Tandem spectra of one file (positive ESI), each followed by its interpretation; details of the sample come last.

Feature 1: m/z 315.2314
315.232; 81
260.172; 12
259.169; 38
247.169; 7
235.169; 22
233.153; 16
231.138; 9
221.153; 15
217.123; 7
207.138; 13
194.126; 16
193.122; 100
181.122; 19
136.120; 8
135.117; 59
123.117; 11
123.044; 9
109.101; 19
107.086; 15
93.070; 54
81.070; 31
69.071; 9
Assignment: C21H31O2+; most likely C21H30O2 as [M+H]+. No structure assigned. Eluted at 5.8 min.
Candidates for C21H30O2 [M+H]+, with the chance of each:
  delta9-Tetrahydrocannabinol, CCCCCc1cc(O)c2c(c1)OC(C)(C)C1CCC(C)=CC21 0.21
  Cannabidiol, C=C(C)C1CCC(C)=CC1c1c(O)cc(CCCCC)cc1O 0.19
  Isotetrahydrocannabinol, C=C(C)C1CCC2(C)CC1c1c(O)cc(CCCCC)cc1O2 0.04
  C=C(C)C1CCC=C(C)C1c1c(O)cc(CCCCC)cc1O 0.04
  CC=CC1CCC(C)=CC1c1c(O)cc(CCCCC)cc1O 0.04
  none of these 0.48
Fragment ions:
  69.071 = C5H9+
  81.070 = C6H9+
  93.070 = C7H9+
  107.086 = C8H11+
  109.101 = C8H13+
  123.044 = C7H7O2+
  123.117 = C9H15+
  135.117 = C10H15+
  181.122 = C11H17O2+
  193.122 = C12H17O2+
  207.138 = C13H19O2+
  217.123 = C14H17O2+ (C7H14 lost)
  221.153 = C14H21O2+ (C7H10 lost)
  231.138 = C15H19O2+ (C6H12 lost)
  233.153 = C15H21O2+ (C6H10 lost)
  235.169 = C15H23O2+ (C6H8 lost)
  247.169 = C16H23O2+ (C5H8 lost)
  259.169 = C17H23O2+ (C4H8 lost)
  315.232 = C21H31O2+ precursor

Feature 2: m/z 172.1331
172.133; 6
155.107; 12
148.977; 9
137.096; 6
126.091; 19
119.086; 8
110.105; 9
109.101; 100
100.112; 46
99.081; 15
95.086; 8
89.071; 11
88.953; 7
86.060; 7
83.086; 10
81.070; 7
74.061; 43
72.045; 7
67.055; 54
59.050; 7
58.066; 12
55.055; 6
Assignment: The ion is C9H18NO2+. Eluted at 5.9 min.
Fragment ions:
  55.055 = C4H7+
  59.050 = C3H7O+
  67.055 = C5H7+
  81.070 = C6H9+ (C3H9NO2 lost)
  83.086 = C6H11+ (C3H7NO2 lost)
  95.086 = C7H11+ (C2H7NO2 lost)
  99.081 = C6H11O+ (C3H7NO lost)
  109.101 = C8H13+ (CH5NO2 lost)
  119.086 = C9H11+ (2 H2O + NH3 lost)
  137.096 = C9H13O+ (H2O + NH3 lost)
  155.107 = C9H15O2+ (NH3 lost)
  172.133 = C9H18NO2+ precursor

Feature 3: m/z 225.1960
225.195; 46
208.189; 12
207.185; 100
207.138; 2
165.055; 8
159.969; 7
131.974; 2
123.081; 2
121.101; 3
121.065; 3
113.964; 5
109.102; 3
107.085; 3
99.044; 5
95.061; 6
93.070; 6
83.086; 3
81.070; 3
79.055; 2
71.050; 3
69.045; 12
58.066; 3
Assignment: C13H25N2O+; most likely C13H24N2O as [M+H]+. No structure assigned. Eluted at 5.9 min.
Candidates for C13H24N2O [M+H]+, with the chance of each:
  1-(1H-imidazol-2-yl)decan-1-ol, CCCCCCCCCC(O)c1ncc[nH]1 0.36
  1-(1H-imidazol-2-yl)decan-2-ol, CCCCCCCCC(O)Cc1ncc[nH]1 0.12
  CCCCCCCCCC(O)c1cnc[nH]1 (in silico) 0.04
  none of these 0.48
Fragment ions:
  69.045 = C3H5N2+
  93.070 = C7H9+
  95.061 = C5H7N2+
  207.185 = C13H23N2+ (H2O lost)
  225.195 = C13H25N2O+ precursor

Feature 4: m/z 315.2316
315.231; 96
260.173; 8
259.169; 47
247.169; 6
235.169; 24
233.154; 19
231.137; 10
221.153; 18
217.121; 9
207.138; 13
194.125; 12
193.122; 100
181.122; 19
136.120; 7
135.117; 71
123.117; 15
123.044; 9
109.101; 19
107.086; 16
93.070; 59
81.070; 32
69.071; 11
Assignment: C21H31O2+; most likely C21H30O2 as [M+H]+. No structure assigned. Eluted at 5.9 min.
Candidates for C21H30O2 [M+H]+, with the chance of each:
  delta9-Tetrahydrocannabinol, CCCCCc1cc(O)c2c(c1)OC(C)(C)C1CCC(C)=CC21 0.21
  Cannabidiol, C=C(C)C1CCC(C)=CC1c1c(O)cc(CCCCC)cc1O 0.19
  Isotetrahydrocannabinol, C=C(C)C1CCC2(C)CC1c1c(O)cc(CCCCC)cc1O2 0.04
  C=C(C)C1CCC=C(C)C1c1c(O)cc(CCCCC)cc1O 0.04
  CC=CC1CCC(C)=CC1c1c(O)cc(CCCCC)cc1O 0.04
  none of these 0.48
Fragment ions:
  69.071 = C5H9+
  81.070 = C6H9+
  93.070 = C7H9+
  107.086 = C8H11+
  109.101 = C8H13+
  123.044 = C7H7O2+
  123.117 = C9H15+
  135.117 = C10H15+
  181.122 = C11H17O2+
  193.122 = C12H17O2+
  207.138 = C13H19O2+
  217.121 = C14H17O2+ (C7H14 lost)
  221.153 = C14H21O2+ (C7H10 lost)
  233.154 = C15H21O2+ (C6H10 lost)
  235.169 = C15H23O2+ (C6H8 lost)
  247.169 = C16H23O2+ (C5H8 lost)
  259.169 = C17H23O2+ (C4H8 lost)
  315.231 = C21H31O2+ precursor

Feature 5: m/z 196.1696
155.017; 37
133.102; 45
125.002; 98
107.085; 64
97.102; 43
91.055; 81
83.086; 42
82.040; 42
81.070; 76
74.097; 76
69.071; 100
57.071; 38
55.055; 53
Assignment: The ion is C12H22NO+. Eluted at 5.9 min.
Fragment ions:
  55.055 = C4H7+
  57.071 = C4H9+
  69.071 = C5H9+
  74.097 = C4H12N+
  81.070 = C6H9+
  83.086 = C6H11+
  91.055 = C7H7+
  97.102 = C7H13+ (C5H9NO lost)
  107.085 = C8H11+ (C4H11NO lost)
  133.102 = C10H13+ (C2H9NO lost)

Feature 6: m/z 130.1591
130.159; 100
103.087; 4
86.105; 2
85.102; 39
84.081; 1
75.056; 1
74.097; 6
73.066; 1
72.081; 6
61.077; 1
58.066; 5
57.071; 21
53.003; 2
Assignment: The ion is C8H20N+. Eluted at 5.9 min.
Fragment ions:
  57.071 = C4H9+ (C4H11N lost)
  58.066 = C3H8N+ (C5H12 lost)
  72.081 = C4H10N+ (C4H10 lost)
  74.097 = C4H12N+ (C4H8 lost)
  85.102 = C6H13+ (C2H7N lost)
  130.159 = C8H20N+ precursor

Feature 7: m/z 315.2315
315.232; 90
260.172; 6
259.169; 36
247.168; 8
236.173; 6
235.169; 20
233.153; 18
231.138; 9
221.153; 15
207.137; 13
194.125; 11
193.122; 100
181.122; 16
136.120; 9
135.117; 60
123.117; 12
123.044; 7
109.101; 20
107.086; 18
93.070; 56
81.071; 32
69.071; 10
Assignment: C21H31O2+; most likely C21H30O2 as [M+H]+. No structure assigned. Eluted at 6.0 min.
Candidates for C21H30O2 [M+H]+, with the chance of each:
  delta9-Tetrahydrocannabinol, CCCCCc1cc(O)c2c(c1)OC(C)(C)C1CCC(C)=CC21 0.21
  Cannabidiol, C=C(C)C1CCC(C)=CC1c1c(O)cc(CCCCC)cc1O 0.19
  Isotetrahydrocannabinol, C=C(C)C1CCC2(C)CC1c1c(O)cc(CCCCC)cc1O2 0.04
  C=C(C)C1CCC=C(C)C1c1c(O)cc(CCCCC)cc1O 0.04
  CC=CC1CCC(C)=CC1c1c(O)cc(CCCCC)cc1O 0.04
  none of these 0.48
Fragment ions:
  69.071 = C5H9+
  81.071 = C6H9+
  93.070 = C7H9+
  107.086 = C8H11+
  109.101 = C8H13+
  123.044 = C7H7O2+
  123.117 = C9H15+
  135.117 = C10H15+
  181.122 = C11H17O2+
  193.122 = C12H17O2+
  207.137 = C13H19O2+
  221.153 = C14H21O2+ (C7H10 lost)
  231.138 = C15H19O2+ (C6H12 lost)
  233.153 = C15H21O2+ (C6H10 lost)
  235.169 = C15H23O2+ (C6H8 lost)
  259.169 = C17H23O2+ (C4H8 lost)
  315.232 = C21H31O2+ precursor

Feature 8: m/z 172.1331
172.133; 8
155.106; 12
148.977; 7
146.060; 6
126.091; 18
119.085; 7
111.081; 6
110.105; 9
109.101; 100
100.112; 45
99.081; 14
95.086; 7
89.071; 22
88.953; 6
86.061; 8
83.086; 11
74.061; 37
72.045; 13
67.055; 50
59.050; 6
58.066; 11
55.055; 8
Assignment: The ion is C9H18NO2+. Eluted at 6.0 min.
Fragment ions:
  55.055 = C4H7+
  59.050 = C3H7O+
  67.055 = C5H7+
  83.086 = C6H11+ (C3H7NO2 lost)
  95.086 = C7H11+ (C2H7NO2 lost)
  99.081 = C6H11O+ (C3H7NO lost)
  109.101 = C8H13+ (CH5NO2 lost)
  111.081 = C7H11O+ (C2H7NO lost)
  119.085 = C9H11+ (2 H2O + NH3 lost)
  155.106 = C9H15O2+ (NH3 lost)
  172.133 = C9H18NO2+ precursor

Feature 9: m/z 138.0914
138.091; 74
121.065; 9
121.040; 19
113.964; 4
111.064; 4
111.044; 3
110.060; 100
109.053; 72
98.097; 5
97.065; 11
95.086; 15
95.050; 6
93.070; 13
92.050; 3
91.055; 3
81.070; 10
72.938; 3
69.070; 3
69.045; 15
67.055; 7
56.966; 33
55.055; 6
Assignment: C8H12NO+; most likely C8H11NO as [M+H]+. No structure assigned. Eluted at 6.0 min.
Candidates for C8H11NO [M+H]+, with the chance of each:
  4-(ethylamino)phenol, CCNc1ccc(O)cc1 0.15
  none of these 0.85
Fragment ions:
  55.055 = C4H7+ (C4H5NO lost)
  67.055 = C5H7+ (C3H5NO lost)
  81.070 = C6H9+ (C2H3NO lost)
  93.070 = C7H9+ (CH3NO lost)
  95.050 = C6H7O+ (C2H5N lost)
  95.086 = C7H11+ (HNCO lost)
  97.065 = C6H9O+ (C2H3N lost)
  109.053 = C6H7NO+•
  110.060 = C6H8NO+ (C2H4 lost)
  121.065 = C8H9O+ (NH3 lost)
  138.091 = C8H12NO+ precursor

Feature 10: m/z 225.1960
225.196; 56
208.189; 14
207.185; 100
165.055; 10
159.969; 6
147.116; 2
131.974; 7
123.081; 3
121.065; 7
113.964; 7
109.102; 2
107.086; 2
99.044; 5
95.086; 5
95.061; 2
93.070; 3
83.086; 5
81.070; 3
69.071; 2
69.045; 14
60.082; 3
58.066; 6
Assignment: C13H25N2O+; most likely C13H24N2O as [M+H]+. No structure assigned. Eluted at 6.0 min.
Candidates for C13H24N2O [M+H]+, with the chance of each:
  1-(1H-imidazol-2-yl)decan-1-ol, CCCCCCCCCC(O)c1ncc[nH]1 0.36
  1-(1H-imidazol-2-yl)decan-2-ol, CCCCCCCCC(O)Cc1ncc[nH]1 0.12
  CCCCCCCCCC(O)c1cnc[nH]1 (in silico) 0.04
  none of these 0.48
Fragment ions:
  58.066 = C3H8N+
  69.045 = C3H5N2+
  83.086 = C6H11+
  95.086 = C7H11+
  121.065 = C8H9O+
  207.185 = C13H23N2+ (H2O lost)
  225.196 = C13H25N2O+ precursor

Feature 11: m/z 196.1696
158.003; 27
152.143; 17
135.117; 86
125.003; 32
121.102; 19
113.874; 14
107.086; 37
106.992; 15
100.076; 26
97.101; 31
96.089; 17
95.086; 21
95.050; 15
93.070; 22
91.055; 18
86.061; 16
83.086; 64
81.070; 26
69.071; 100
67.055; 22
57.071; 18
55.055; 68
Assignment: The ion is C12H22NO+. Eluted at 6.1 min.
Fragment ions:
  55.055 = C4H7+
  57.071 = C4H9+
  67.055 = C5H7+
  69.071 = C5H9+
  81.070 = C6H9+
  83.086 = C6H11+
  86.061 = C4H8NO+
  91.055 = C7H7+
  93.070 = C7H9+
  95.086 = C7H11+
  97.101 = C7H13+ (C5H9NO lost)
  100.076 = C5H10NO+ (C7H12 lost)
  107.086 = C8H11+ (C4H11NO lost)
  121.102 = C9H13+ (C3H9NO lost)
  135.117 = C10H15+ (C2H7NO lost)
  152.143 = C10H18N+ (C2H4O lost)

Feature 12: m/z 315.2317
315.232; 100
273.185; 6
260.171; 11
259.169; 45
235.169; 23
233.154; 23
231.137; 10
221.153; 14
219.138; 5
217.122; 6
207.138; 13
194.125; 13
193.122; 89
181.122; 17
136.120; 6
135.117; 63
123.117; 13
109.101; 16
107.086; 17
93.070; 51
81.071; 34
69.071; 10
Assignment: C21H31O2+; most likely C21H30O2 as [M+H]+. No structure assigned. Eluted at 6.1 min.
Candidates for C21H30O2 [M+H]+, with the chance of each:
  delta9-Tetrahydrocannabinol, CCCCCc1cc(O)c2c(c1)OC(C)(C)C1CCC(C)=CC21 0.21
  Cannabidiol, C=C(C)C1CCC(C)=CC1c1c(O)cc(CCCCC)cc1O 0.19
  Isotetrahydrocannabinol, C=C(C)C1CCC2(C)CC1c1c(O)cc(CCCCC)cc1O2 0.04
  C=C(C)C1CCC=C(C)C1c1c(O)cc(CCCCC)cc1O 0.04
  CC=CC1CCC(C)=CC1c1c(O)cc(CCCCC)cc1O 0.04
  none of these 0.48
Fragment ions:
  69.071 = C5H9+
  81.071 = C6H9+
  93.070 = C7H9+
  107.086 = C8H11+
  109.101 = C8H13+
  123.117 = C9H15+
  135.117 = C10H15+
  181.122 = C11H17O2+
  193.122 = C12H17O2+
  207.138 = C13H19O2+
  217.122 = C14H17O2+ (C7H14 lost)
  219.138 = C14H19O2+ (C7H12 lost)
  221.153 = C14H21O2+ (C7H10 lost)
  231.137 = C15H19O2+ (C6H12 lost)
  233.154 = C15H21O2+ (C6H10 lost)
  235.169 = C15H23O2+ (C6H8 lost)
  259.169 = C17H23O2+ (C4H8 lost)
  273.185 = C18H25O2+ (C3H6 lost)
  315.232 = C21H31O2+ precursor

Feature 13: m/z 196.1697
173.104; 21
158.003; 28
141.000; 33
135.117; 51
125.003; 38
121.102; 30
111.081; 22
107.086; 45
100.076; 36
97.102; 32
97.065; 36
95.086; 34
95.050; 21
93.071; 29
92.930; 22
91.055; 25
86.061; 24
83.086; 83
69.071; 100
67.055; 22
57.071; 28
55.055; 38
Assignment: The ion is C12H22NO+. Eluted at 6.1 min.
Fragment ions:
  55.055 = C4H7+
  57.071 = C4H9+
  67.055 = C5H7+
  69.071 = C5H9+
  83.086 = C6H11+
  86.061 = C4H8NO+
  91.055 = C7H7+
  93.071 = C7H9+
  95.050 = C6H7O+
  95.086 = C7H11+
  97.065 = C6H9O+ (C6H13N lost)
  97.102 = C7H13+ (C5H9NO lost)
  100.076 = C5H10NO+ (C7H12 lost)
  107.086 = C8H11+ (C4H11NO lost)
  111.081 = C7H11O+ (C5H11N lost)
  121.102 = C9H13+ (C3H9NO lost)
  135.117 = C10H15+ (C2H7NO lost)

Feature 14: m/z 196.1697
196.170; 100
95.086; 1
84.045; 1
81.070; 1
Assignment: The ion is C12H22NO+. Eluted at 6.1 min.
Fragment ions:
  81.070 = C6H9+
  84.045 = C4H6NO+
  95.086 = C7H11+
  196.170 = C12H22NO+ precursor

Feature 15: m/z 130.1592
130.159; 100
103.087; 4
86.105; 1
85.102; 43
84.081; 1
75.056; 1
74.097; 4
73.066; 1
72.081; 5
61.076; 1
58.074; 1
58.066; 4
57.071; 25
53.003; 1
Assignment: The ion is C8H20N+. Class: Organonitrogen compounds. Eluted at 6.1 min.
Fragment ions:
  57.071 = C4H9+ (C4H11N lost)
  58.066 = C3H8N+ (C5H12 lost)
  72.081 = C4H10N+ (C4H10 lost)
  74.097 = C4H12N+ (C4H8 lost)
  85.102 = C6H13+ (C2H7N lost)
  130.159 = C8H20N+ precursor

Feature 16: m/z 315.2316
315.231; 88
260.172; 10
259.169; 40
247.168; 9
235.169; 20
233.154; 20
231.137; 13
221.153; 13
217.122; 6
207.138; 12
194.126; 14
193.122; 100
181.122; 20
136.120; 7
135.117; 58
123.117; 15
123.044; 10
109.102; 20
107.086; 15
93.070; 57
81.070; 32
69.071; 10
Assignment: C21H31O2+; most likely C21H30O2 as [M+H]+. No structure assigned. Eluted at 6.1 min.
Candidates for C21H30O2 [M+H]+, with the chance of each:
  delta9-Tetrahydrocannabinol, CCCCCc1cc(O)c2c(c1)OC(C)(C)C1CCC(C)=CC21 0.21
  Cannabidiol, C=C(C)C1CCC(C)=CC1c1c(O)cc(CCCCC)cc1O 0.19
  Isotetrahydrocannabinol, C=C(C)C1CCC2(C)CC1c1c(O)cc(CCCCC)cc1O2 0.04
  C=C(C)C1CCC=C(C)C1c1c(O)cc(CCCCC)cc1O 0.04
  CC=CC1CCC(C)=CC1c1c(O)cc(CCCCC)cc1O 0.04
  none of these 0.48
Fragment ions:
  69.071 = C5H9+
  81.070 = C6H9+
  93.070 = C7H9+
  107.086 = C8H11+
  109.102 = C8H13+
  123.044 = C7H7O2+
  123.117 = C9H15+
  135.117 = C10H15+
  181.122 = C11H17O2+
  193.122 = C12H17O2+
  207.138 = C13H19O2+
  217.122 = C14H17O2+ (C7H14 lost)
  221.153 = C14H21O2+ (C7H10 lost)
  233.154 = C15H21O2+ (C6H10 lost)
  235.169 = C15H23O2+ (C6H8 lost)
  259.169 = C17H23O2+ (C4H8 lost)
  315.231 = C21H31O2+ precursor

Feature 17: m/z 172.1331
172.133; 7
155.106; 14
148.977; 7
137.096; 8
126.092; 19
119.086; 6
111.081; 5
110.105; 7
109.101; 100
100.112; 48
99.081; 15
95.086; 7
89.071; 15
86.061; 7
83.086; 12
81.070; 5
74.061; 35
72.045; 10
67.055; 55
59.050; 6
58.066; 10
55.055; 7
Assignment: The ion is C9H18NO2+. Eluted at 6.2 min.
Fragment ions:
  55.055 = C4H7+
  59.050 = C3H7O+
  67.055 = C5H7+
  81.070 = C6H9+ (C3H9NO2 lost)
  83.086 = C6H11+ (C3H7NO2 lost)
  95.086 = C7H11+ (C2H7NO2 lost)
  99.081 = C6H11O+ (C3H7NO lost)
  109.101 = C8H13+ (CH5NO2 lost)
  111.081 = C7H11O+ (C2H7NO lost)
  119.086 = C9H11+ (2 H2O + NH3 lost)
  137.096 = C9H13O+ (H2O + NH3 lost)
  155.106 = C9H15O2+ (NH3 lost)
  172.133 = C9H18NO2+ precursor

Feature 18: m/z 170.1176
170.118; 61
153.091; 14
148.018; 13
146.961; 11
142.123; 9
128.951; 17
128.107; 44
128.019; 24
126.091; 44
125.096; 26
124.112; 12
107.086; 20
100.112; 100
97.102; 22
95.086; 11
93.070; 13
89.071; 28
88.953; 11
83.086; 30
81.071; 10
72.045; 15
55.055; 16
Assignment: The ion is C9H16NO2+. Eluted at 6.2 min.
Fragment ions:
  55.055 = C4H7+
  72.045 = C3H6NO+ (C6H10O lost)
  81.071 = C6H9+ (C3H7NO2 lost)
  83.086 = C6H11+ (C3H5NO2 lost)
  93.070 = C7H9+ (C2H7NO2 lost)
  95.086 = C7H11+ (C2H5NO2 lost)
  97.102 = C7H13+ (C2H3NO2 lost)
  100.112 = C6H14N+ (C3H2O2 lost)
  107.086 = C8H11+ (CH5NO2 lost)
  124.112 = C8H14N+ (CH2O2 lost)
  125.096 = C8H13O+ (CH3NO lost)
  126.091 = C7H12NO+ (C2H4O lost)
  128.107 = C7H14NO+ (C2H2O lost)
  142.123 = C8H16NO+ (CO lost)
  153.091 = C9H13O2+ (NH3 lost)
  170.118 = C9H16NO2+ precursor

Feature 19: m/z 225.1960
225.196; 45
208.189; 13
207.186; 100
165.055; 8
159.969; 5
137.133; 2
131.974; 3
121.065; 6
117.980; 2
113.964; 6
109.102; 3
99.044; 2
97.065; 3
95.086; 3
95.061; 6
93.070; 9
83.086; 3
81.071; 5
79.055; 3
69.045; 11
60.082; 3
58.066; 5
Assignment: C13H25N2O+; most likely C13H24N2O as [M+H]+. No structure assigned. Eluted at 6.2 min.
Candidates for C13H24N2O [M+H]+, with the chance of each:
  1-(1H-imidazol-2-yl)decan-1-ol, CCCCCCCCCC(O)c1ncc[nH]1 0.36
  1-(1H-imidazol-2-yl)decan-2-ol, CCCCCCCCC(O)Cc1ncc[nH]1 0.12
  CCCCCCCCCC(O)c1cnc[nH]1 (in silico) 0.04
  none of these 0.48
Fragment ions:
  58.066 = C3H8N+
  69.045 = C3H5N2+
  81.071 = C6H9+
  93.070 = C7H9+
  95.061 = C5H7N2+
  121.065 = C8H9O+
  207.186 = C13H23N2+ (H2O lost)
  225.196 = C13H25N2O+ precursor

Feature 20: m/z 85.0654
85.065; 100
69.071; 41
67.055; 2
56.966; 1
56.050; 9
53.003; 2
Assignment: Unassigned. Eluted at 6.2 min.

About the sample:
Study organism: Water
Preparation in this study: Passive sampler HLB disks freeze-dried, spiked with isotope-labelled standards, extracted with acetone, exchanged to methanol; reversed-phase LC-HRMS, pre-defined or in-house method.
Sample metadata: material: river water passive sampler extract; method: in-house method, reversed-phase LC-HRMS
Keywords: Network
Repository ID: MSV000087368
